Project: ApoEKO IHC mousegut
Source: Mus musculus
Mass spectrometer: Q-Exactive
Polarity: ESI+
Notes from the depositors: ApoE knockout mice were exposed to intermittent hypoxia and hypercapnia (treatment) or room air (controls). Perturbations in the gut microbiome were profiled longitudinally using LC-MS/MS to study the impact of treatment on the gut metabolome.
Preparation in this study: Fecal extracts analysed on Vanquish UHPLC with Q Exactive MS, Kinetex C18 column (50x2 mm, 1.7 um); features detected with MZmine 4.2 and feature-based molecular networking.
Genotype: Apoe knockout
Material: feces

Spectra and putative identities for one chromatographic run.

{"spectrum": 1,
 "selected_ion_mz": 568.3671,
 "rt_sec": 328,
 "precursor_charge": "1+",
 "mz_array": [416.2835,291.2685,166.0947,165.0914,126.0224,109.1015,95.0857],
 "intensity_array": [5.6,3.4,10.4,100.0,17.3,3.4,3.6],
 "ion": ["C22H42NO4S+ (C9H12O2 lost)","","","C10H13O2+","C2H8NO3S+","",""]}
ID: Ion C31H54NO6S+, likely [M+H]+ of C31H53NO6S; structure open. Class: Prenol lipids.
Possible structures for C31H53NO6S [M+H]+ (probability): Cc1c(C)c2c(c(C)c1O)CCC(C)(CCCC(C)CCCC(C)CCCC(C)C(=O)NCCS(=O)(=O)O)O2 (in silico): 0.19; none of these: 0.81

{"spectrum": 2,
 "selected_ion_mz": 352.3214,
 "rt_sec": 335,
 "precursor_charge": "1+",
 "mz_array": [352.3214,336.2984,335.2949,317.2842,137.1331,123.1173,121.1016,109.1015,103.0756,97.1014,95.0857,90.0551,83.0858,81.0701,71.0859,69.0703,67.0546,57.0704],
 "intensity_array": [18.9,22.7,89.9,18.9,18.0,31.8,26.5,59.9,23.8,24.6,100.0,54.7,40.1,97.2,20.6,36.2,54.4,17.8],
 "ion": ["C22H42NO2+ (precursor)","","C22H39O2+ (NH3 lost)","C22H37O+ (H2O + NH3 lost)","C10H17+","C9H15+","C9H13+","C8H13+","C5H11O2+","C7H13+","C7H11+","","C6H11+","C6H9+","C5H11+","C5H9+","C5H7+","C4H9+"]}
ID: The ion is C22H42NO2+. Class: Fatty Acyls.

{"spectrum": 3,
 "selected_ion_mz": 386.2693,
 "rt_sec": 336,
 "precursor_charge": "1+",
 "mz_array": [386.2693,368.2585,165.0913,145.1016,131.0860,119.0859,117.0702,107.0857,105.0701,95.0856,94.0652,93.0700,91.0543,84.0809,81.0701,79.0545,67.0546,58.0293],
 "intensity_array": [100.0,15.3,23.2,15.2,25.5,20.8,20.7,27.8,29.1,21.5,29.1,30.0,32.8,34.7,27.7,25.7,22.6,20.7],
 "ion": ["C24H36NO3+ (precursor)","C24H34NO2+ (H2O lost)","C10H13O2+","C11H13+","C10H11+","C9H11+","C9H9+","C8H11+","C8H9+","C7H11+","C6H8N+","C7H9+","C7H7+","C5H10N+","C6H9+","C6H7+","C5H7+","C2H4NO+"]}
ID: The ion is C24H36NO3+.

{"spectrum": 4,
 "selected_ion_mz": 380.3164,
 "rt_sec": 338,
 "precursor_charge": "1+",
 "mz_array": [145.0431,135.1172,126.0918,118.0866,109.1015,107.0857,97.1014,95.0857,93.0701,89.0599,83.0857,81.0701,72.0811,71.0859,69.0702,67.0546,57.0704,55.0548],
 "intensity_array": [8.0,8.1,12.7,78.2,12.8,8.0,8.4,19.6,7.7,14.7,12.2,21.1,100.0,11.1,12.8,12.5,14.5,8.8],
 "ion": ["","C10H15+","C7H12NO+","C5H12NO2+","C8H13+","C8H11+","C7H13+","C7H11+","C7H9+","","C6H11+","C6H9+","C4H10N+","C5H11+","C5H9+","C5H7+","C4H9+","C4H7+"]}
ID: Ion C23H42NO3+, likely [M+H]+ of C23H41NO3; structure open.

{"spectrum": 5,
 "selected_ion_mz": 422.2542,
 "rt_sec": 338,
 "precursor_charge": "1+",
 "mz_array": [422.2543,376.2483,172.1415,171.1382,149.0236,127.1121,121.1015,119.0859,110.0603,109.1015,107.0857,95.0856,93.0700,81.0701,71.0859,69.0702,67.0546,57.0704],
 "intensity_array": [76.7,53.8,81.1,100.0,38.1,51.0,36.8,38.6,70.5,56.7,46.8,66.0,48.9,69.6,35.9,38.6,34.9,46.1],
 "ion": ["C23H36NO6+ (precursor)","C22H34NO4+ (CH2O2 lost)","","C10H19O2+","C8H5O3+","C8H15O+","C9H13+","C9H11+","C6H8NO+","C8H13+","C8H11+","C7H11+","C7H9+","C6H9+","C5H11+","C5H9+","C5H7+","C4H9+"]}
ID: The ion is C23H36NO6+.

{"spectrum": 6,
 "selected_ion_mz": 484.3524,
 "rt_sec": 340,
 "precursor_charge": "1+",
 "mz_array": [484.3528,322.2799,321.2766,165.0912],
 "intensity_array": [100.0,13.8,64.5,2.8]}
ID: Unassigned.

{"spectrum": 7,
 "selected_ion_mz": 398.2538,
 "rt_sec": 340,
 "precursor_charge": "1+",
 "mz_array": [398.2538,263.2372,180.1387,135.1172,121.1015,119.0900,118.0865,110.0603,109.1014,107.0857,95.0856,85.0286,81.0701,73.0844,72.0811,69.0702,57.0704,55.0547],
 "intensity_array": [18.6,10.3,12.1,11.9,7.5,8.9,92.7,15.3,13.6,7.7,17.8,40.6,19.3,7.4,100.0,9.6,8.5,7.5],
 "ion": ["C21H36NO6+ (precursor)","C18H31O+ (C3H5NO5 lost)","C11H18NO+","C10H15+","C9H13+","","C5H12NO2+","C6H8NO+","C8H13+","C8H11+","C7H11+","C4H5O2+","C6H9+","","C4H10N+","C5H9+","C4H9+","C4H7+"]}
ID: [M+H]+ of CAR 14:3;O2, C21H35NO6 (rule-based lipid annotation).

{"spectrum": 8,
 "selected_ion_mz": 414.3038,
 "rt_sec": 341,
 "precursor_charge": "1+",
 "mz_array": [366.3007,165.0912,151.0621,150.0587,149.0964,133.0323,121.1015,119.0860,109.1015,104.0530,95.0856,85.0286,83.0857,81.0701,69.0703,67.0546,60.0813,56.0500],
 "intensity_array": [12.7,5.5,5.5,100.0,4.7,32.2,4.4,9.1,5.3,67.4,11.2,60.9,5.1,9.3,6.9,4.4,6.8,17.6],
 "ion": ["C22H40NO3+ (CH4S lost)","","","C5H12NO2S+","","C5H9O2S+","C9H13+","","C8H13+","C4H10NS+","C7H11+","C4H5O2+","C6H11+","C6H9+","C5H9+","C5H7+","","C3H6N+"]}
ID: Tentative: FA 18:1 amide of methionine (C23H43NO3S, [M+H]+). Double-bond position and branching are not determined. Belongs to N-acyl amide.

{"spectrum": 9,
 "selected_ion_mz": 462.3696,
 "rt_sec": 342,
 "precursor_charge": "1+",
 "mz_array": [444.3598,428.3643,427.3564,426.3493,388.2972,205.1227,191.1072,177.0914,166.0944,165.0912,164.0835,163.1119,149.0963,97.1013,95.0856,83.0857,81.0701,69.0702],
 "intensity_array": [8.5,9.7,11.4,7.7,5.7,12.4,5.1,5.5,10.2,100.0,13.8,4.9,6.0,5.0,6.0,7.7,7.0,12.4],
 "ion": ["C27H46N3O2+ (H2O lost)","","C27H45N3O+•","C27H44N3O+ (2 H2O lost)","C23H38N3O2+ (C4H10O lost)","C13H17O2+","C12H15O2+","C11H13O2+","","C10H13O2+","C10H12O2+•","C11H15O+","C10H13O+","C7H13+","C7H11+","C6H11+","C6H9+","C5H9+"]}
ID: Level 4: C27H47N3O3 | [M+H]+.

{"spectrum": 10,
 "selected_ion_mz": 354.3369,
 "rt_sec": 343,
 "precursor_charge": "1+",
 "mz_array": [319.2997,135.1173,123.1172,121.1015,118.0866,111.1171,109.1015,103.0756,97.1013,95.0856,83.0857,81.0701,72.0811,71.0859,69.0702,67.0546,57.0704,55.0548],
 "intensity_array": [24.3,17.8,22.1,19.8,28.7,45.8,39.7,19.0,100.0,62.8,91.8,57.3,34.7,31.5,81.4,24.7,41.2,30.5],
 "ion": ["C22H39O+ (H2O + NH3 lost)","C10H15+","C9H15+","C9H13+","","C8H15+","C8H13+","","C7H13+","C7H11+","C6H11+","C6H9+","","C5H11+","C5H9+","C5H7+","C4H9+","C4H7+"]}
ID: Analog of FA 22:1 amide; mass difference +15.9949, +O. 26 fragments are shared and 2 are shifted. Likely C22H43NO2, observed as [M+H]+. Treat the relationship as a lead only.

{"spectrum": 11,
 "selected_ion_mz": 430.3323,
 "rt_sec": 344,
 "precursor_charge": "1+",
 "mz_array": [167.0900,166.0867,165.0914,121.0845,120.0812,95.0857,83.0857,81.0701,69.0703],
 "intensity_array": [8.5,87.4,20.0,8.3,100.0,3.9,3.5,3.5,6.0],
 "ion": ["","C9H12NO2+","C10H13O2+","","C8H10N+","","","","C5H9+"]}
ID: Ion C27H44NO3+, likely [M+H]+ of C27H43NO3; structure open. Class: Carboxylic acids and derivatives.

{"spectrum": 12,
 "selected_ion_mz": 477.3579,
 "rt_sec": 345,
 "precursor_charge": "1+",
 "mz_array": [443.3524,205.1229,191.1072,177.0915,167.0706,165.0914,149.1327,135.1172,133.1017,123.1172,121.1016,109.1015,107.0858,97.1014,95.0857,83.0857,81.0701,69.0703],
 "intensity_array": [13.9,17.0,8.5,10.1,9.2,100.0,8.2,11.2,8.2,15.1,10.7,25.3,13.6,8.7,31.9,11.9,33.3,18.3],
 "ion": ["","C13H17O2+","C12H15O2+","C11H13O2+","C9H11O3+","C10H13O2+","C11H17+","C10H15+","C10H13+","C9H15+","C9H13+","C8H13+","C8H11+","C7H13+","C7H11+","C6H11+","C6H9+","C5H9+"]}
ID: The ion is C29H49O5+. Class: Prenol lipids.

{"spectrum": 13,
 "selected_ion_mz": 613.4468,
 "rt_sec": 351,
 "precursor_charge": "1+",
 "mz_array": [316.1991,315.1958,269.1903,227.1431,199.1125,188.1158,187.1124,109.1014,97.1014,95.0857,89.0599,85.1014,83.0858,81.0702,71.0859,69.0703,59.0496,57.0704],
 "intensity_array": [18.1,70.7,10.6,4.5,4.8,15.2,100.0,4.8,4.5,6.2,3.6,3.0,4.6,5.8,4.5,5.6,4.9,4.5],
 "ion": ["","C20H27O3+","C19H25O+","C16H19O+","C14H15O+","","C13H15O+","C8H13+","C7H13+","C7H11+","","","C6H11+","C6H9+","C5H11+","C5H9+","C3H7O+","C4H9+"]}
ID: The ion is C38H61O6+.

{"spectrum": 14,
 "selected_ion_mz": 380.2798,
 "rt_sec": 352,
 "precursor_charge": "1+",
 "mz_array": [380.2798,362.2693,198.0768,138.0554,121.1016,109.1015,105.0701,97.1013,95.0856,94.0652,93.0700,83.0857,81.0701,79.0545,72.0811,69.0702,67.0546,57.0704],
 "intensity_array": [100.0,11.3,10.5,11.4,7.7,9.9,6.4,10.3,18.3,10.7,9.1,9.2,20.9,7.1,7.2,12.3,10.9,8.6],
 "ion": ["C22H38NO4+ (precursor)","C22H36NO3+ (H2O lost)","C9H12NO4+ (C13H26 lost)","C7H8NO2+","C9H13+","C8H13+","C8H9+","C7H13+","C7H11+","C6H8N+","C7H9+","C6H11+","C6H9+","C6H7+","C4H10N+","C5H9+","C5H7+","C4H9+"]}
ID: The ion is C22H38NO4+.

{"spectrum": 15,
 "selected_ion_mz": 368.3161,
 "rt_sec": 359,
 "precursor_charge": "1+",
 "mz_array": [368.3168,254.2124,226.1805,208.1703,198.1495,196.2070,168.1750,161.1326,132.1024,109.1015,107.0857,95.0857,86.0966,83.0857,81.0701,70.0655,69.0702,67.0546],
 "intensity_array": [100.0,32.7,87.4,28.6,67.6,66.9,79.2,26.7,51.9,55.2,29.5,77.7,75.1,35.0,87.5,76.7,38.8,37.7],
 "ion": ["C22H42NO3+ (precursor)","C15H28NO2+ (C7H14O lost)","C13H24NO2+ (C9H18O lost)","C13H22NO+ (C9H20O2 lost)","C11H20NO2+ (C11H22O lost)","C13H26N+ (C9H16O3 lost)","C11H22N+","C12H17+","C6H14NO2+","C8H13+","C8H11+","C7H11+","C5H12N+","C6H11+","C6H9+","C4H8N+","C5H9+","C5H7+"]}
ID: Best ion formula, uncertain: C22H42NO3+.

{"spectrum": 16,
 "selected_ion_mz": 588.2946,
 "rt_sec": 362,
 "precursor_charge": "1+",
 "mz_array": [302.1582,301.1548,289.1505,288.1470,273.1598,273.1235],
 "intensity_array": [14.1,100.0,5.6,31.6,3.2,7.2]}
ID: Unknown.

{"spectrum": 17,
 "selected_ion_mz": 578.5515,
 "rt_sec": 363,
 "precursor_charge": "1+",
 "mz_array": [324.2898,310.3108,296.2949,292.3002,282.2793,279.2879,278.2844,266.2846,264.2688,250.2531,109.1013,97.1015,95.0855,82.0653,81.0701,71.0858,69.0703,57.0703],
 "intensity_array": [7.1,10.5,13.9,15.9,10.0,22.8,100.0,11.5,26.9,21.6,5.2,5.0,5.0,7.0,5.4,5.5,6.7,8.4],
 "ion": ["C20H38NO2+","C20H40NO+","C19H38NO+","C20H38N+","C18H36NO+","","C19H36N+","C18H36N+","C18H34N+","C17H32N+","C8H13+","C7H13+","C7H11+","C5H8N+","C6H9+","C5H11+","C5H9+","C4H9+"]}
ID: Ion C37H72NO3+, likely [M+H]+ of C37H71NO3; structure open. Class: Sphingolipids.

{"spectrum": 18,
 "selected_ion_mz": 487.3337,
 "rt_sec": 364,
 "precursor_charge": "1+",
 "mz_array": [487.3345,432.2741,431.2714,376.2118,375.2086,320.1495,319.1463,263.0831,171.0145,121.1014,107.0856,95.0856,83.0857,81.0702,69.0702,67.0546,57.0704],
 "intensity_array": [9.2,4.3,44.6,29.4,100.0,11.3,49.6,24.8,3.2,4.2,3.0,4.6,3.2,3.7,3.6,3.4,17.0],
 "ion": ["C30H48O3P+ (precursor)","","C26H40O3P+ (C4H8 lost)","","C22H32O3P+ (C8H16 lost)","","C18H24O3P+ (C12H24 lost)","C14H16O3P+","","C9H13+","","C7H11+","","","","","C4H9+"]}
ID: Ion C30H48O3P+, likely [M+H]+ of C30H47O3P; structure open. Class: Benzene and substituted derivatives.
Possible structures for C30H47O3P [M+H]+ (probability): CCP(=O)(Oc1ccc(C(C)(C)C)cc1C(C)(C)C)Oc1ccc(C(C)(C)C)cc1C(C)(C)C (in silico): 0.08; bis(2,4-ditert-butyl-6-methylphenyl) hydrogen phosphite, Cc1cc(C(C)(C)C)cc(C(C)(C)C)c1OP(O)Oc1c(C)cc(C(C)(C)C)cc1C(C)(C)C: 0.06; bis(2,4-ditert-butylphenyl) ethyl phosphite, CCOP(Oc1ccc(C(C)(C)C)cc1C(C)(C)C)Oc1ccc(C(C)(C)C)cc1C(C)(C)C: 0.04; bis(2,6-ditert-butyl-4-methylphenyl) hydrogen phosphite, Cc1cc(C(C)(C)C)c(OP(O)Oc2c(C(C)(C)C)cc(C)cc2C(C)(C)C)c(C(C)(C)C)c1: 0.04; none of these: 0.78

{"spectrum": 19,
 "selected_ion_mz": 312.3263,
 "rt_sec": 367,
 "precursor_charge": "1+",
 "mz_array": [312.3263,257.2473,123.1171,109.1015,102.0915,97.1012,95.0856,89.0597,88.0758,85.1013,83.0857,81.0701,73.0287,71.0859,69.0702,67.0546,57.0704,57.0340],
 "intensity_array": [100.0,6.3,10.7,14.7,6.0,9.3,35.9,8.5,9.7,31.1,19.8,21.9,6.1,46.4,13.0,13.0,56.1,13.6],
 "ion": ["C20H42NO+ (precursor)","","C9H15+ (C11H27NO lost)","C8H13+","C5H12NO+","C7H13+","C7H11+","","C4H10NO+","C6H13+","C6H11+","C6H9+","","C5H11+","C5H9+","C5H7+","C4H9+","C3H5O+"]}
ID: Ion C20H42NO+, likely [M+H]+ of C20H41NO; structure open.

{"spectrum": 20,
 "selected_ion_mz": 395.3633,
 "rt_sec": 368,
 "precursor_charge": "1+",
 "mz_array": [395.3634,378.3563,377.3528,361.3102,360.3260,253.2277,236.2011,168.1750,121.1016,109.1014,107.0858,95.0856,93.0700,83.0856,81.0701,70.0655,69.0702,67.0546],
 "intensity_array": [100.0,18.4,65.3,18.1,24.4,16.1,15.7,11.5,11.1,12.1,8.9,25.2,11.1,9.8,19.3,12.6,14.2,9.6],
 "ion": ["C24H47N2O2+ (precursor)","","C24H45N2O+ (H2O lost)","","C24H42NO+ (H2O + NH3 lost)","C15H29N2O+ (C9H18O lost)","C15H26NO+ (C9H21NO lost)","C11H22N+","C9H13+","C8H13+","C8H11+","C7H11+","C7H9+","C6H11+","C6H9+","C4H8N+","C5H9+","C5H7+"]}
ID: Best ion formula, uncertain: C24H47N2O2+.

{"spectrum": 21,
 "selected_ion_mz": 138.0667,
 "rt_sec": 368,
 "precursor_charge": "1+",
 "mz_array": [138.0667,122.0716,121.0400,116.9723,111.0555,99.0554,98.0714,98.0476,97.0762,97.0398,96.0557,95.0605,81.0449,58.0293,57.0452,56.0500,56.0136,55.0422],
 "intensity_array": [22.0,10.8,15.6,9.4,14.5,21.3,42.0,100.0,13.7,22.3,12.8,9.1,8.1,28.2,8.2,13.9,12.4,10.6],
 "ion": ["C6H8N3O+ (precursor)","","C6H5N2O+ (NH3 lost)","","C5H7N2O+ (HCN lost)","C4H7N2O+ (C2HN lost)","","","","C4H5N2O+ (C2H3N lost)","C4H6N3+ (C2H2O lost)","C5H7N2+ (HNCO lost)","C4H5N2+ (C2H3NO lost)","C2H4NO+ (C4H4N2 lost)","C2H5N2+ (C4H3NO lost)","C3H6N+ (C3H2N2O lost)","C2H2NO+ (C4H6N2 lost)",""]}
ID: Best ion formula, uncertain: C6H8N3O+. This ion alone may not settle the call.

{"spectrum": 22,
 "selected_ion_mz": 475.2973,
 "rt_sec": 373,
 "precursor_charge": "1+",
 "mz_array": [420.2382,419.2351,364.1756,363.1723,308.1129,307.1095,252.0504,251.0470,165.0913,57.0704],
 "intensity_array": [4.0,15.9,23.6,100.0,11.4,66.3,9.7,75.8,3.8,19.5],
 "ion": ["","C24H36O4P+ (C4H8 lost)","","C20H28O4P+ (C8H16 lost)","","C16H20O4P+ (C12H24 lost)","","C12H12O4P+","","C4H9+"]}
ID: Ion C28H44O4P+, likely [M+H]+ of C28H43O4P; structure open. Class: Organic phosphoric acids and derivatives.
Possible structures for C28H43O4P [M+H]+ (probability): bis(2,4-ditert-butylphenyl) hydrogen phosphate, CC(C)(C)c1ccc(OP(=O)(O)Oc2ccc(C(C)(C)C)cc2C(C)(C)C)c(C(C)(C)C)c1: 0.30; bis(2,6-ditert-butylphenyl) hydrogen phosphate, CC(C)(C)c1cccc(C(C)(C)C)c1OP(=O)(O)Oc1c(C(C)(C)C)cccc1C(C)(C)C: 0.07; CC(C)(C)CC(C)(C)c1ccc(OP(=O)(O)Oc2ccc(C(C)(C)CC(C)(C)C)cc2)cc1: 0.04; bis(3,5-ditert-butylphenyl) hydrogen phosphate, CC(C)(C)c1cc(OP(=O)(O)Oc2cc(C(C)(C)C)cc(C(C)(C)C)c2)cc(C(C)(C)C)c1: 0.03; none of these: 0.56

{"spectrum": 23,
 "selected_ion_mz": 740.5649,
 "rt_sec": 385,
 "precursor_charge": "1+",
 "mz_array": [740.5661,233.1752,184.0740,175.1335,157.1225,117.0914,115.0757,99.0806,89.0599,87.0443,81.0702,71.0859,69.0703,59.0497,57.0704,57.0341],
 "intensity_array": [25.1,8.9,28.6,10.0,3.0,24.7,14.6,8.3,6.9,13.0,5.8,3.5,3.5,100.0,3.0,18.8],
 "ion": ["C40H79NNaO9+ (precursor)","C12H25O4+","","C9H19O3+","","C6H13O2+","C6H11O2+","C6H11O+","","C4H7O2+","C6H9+","","","C3H7O+","","C3H5O+"]}
ID: [M+Na]+ of HexCer 34:0;O3, C40H79NO9. This ion alone may not settle the call.

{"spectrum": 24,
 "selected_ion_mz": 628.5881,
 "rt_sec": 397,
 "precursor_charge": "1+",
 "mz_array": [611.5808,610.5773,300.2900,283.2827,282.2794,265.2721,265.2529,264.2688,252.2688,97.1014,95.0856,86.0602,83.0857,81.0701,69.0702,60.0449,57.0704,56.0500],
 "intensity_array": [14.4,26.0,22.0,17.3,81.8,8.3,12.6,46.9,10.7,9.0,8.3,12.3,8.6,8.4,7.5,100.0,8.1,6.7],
 "ion": ["","C38H76NO4+ (H2O lost)","C18H38NO2+","","C18H36NO+","","C18H33O+","C18H34N+","C17H34N+","C7H13+","C7H11+","C4H8NO+","C6H11+","C6H9+","C5H9+","C2H6NO+","C4H9+","C3H6N+"]}
ID: The ion is C38H78NO5+. Class: Sphingolipids.

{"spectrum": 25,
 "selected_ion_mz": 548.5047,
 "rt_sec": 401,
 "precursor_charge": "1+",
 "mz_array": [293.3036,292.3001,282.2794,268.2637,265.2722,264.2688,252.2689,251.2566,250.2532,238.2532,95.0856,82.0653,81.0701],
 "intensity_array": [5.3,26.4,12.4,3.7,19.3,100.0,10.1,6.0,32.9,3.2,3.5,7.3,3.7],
 "ion": ["","C20H38N+","C18H36NO+","","","C18H34N+","C17H34N+","","C17H32N+","","","C5H8N+",""]}
ID: Lipid: Cer 35:3;O2 (C35H65NO3, [M+H]+). Only the total of carbons and double bonds is known.

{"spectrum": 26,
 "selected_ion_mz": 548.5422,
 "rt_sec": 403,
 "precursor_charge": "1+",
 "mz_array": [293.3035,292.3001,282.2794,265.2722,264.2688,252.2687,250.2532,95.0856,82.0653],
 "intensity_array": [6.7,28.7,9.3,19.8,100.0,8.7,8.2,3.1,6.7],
 "ion": ["","C20H38N+","C18H36NO+","","C18H34N+","C17H34N+","C17H32N+","","C5H8N+"]}
ID: Cer 18:1;O2/18:0, C36H71NO3, [M+H-H2O]+; ceramide by its class-specific fragments. Double-bond positions are not determined.

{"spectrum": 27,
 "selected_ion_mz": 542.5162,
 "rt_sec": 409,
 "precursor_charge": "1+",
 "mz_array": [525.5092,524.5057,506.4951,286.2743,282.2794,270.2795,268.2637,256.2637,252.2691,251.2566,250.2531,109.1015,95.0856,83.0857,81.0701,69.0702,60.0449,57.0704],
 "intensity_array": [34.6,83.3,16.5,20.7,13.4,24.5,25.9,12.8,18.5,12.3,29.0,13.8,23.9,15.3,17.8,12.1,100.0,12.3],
 "ion": ["","C33H66NO3+ (H2O lost)","C33H64NO2+ (2 H2O lost)","C17H36NO2+","C18H36NO+","C17H36NO+","C17H34NO+","C16H34NO+","C17H34N+","","C17H32N+","C8H13+","C7H11+","C6H11+","C6H9+","C5H9+","C2H6NO+","C4H9+"]}
ID: Ion C33H68NO4+, likely [M+H]+ of C33H67NO4; structure open.

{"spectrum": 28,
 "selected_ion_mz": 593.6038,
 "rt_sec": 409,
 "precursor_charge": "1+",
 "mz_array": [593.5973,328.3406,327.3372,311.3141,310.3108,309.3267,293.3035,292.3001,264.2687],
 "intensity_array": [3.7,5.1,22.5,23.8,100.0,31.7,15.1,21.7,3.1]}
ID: Unassigned.

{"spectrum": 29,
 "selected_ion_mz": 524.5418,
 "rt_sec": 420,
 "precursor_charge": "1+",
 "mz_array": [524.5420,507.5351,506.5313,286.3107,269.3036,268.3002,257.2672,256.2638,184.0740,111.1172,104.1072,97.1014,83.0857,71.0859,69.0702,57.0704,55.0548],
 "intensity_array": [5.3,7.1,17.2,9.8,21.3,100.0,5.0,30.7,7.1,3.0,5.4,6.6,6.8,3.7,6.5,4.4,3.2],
 "ion": ["C34H70NO2+ (precursor)","","C34H68NO+ (H2O lost)","C18H40NO+","","C18H38N+","","C16H34NO+","","","C5H14NO+","C7H13+","C6H11+","","C5H9+","C4H9+",""]}
ID: Ion C34H70NO2+, likely [M+H]+ of C34H69NO2; structure open.
Possible structures for C34H69NO2 [M+H]+ (probability): N-[(2S,3R)-3-hydroxyoctadecan-2-yl]hexadecanamide, CCCCCCCCCCCCCCCC(=O)NC(C)C(O)CCCCCCCCCCCCCCC: 0.28; none of these: 0.72
